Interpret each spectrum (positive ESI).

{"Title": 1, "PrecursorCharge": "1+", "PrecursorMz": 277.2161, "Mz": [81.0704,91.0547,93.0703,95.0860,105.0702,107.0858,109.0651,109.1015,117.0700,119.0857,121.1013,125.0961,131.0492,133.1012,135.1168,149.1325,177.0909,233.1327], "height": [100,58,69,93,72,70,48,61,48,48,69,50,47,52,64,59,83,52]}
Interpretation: Level 3: C18H28O2 | [M+H]+ | FA 18:4 or isomer. (fatty acid). tR 264 s.
Assigned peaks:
81.0704 = C6H9+
91.0547 = C7H7+
93.0703 = C7H9+
95.0860 = C7H11+
105.0702 = C8H9+
107.0858 = C8H11+
109.0651 = C7H9O+
109.1015 = C8H13+
117.0700 = C9H9+
119.0857 = C9H11+
121.1013 = C9H13+
133.1012 = C10H13+
135.1168 = C10H15+
149.1325 = C11H17+

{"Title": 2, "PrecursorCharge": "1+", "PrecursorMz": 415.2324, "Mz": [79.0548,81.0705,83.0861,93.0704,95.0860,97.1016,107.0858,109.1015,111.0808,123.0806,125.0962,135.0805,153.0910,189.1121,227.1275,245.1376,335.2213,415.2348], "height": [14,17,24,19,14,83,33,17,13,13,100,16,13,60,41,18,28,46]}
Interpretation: Composition C21H35O8+; not identified further. (p = 0.94). tR 267 s.
Assigned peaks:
79.0548 = C6H7+
81.0705 = C6H9+
83.0861 = C6H11+
93.0704 = C7H9+
95.0860 = C7H11+
97.1016 = C7H13+
107.0858 = C8H11+
109.1015 = C8H13+
111.0808 = C7H11O+
125.0962 = C8H13O+
135.0805 = C9H11O+
153.0910 = C9H13O2+
189.1121 = C9H17O4+
227.1275 = C12H19O4+
245.1376 = C12H21O5+
335.2213 = C20H31O4+ (CH4O4 lost)
415.2348 = C21H35O8+ precursor

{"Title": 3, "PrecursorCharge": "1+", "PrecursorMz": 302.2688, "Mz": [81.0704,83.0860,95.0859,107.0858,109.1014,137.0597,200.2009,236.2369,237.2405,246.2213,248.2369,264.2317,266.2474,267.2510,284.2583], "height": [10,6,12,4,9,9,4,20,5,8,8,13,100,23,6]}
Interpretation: Ion C17H36NO3+, likely [M+H]+ of C17H35NO3; structure open. (p = 0.98). tR 261 s.
Assigned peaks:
81.0704 = C6H9+
83.0860 = C6H11+
95.0859 = C7H11+
107.0858 = C8H11+
109.1014 = C8H13+
200.2009 = C12H26NO+
236.2369 = C16H30N+ (CH6O3 lost)
248.2369 = C17H30N+ (3 H2O lost)
266.2474 = C17H32NO+ (2 H2O lost)
284.2583 = C17H34NO2+ (H2O lost)

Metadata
Listed for the study as a whole: Homo sapiens, environmental samples
MS platform: Orbitrap (Q-Exactive)
Preparation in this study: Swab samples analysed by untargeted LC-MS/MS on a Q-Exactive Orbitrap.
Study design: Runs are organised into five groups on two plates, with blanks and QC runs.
Material: swab
MassIVE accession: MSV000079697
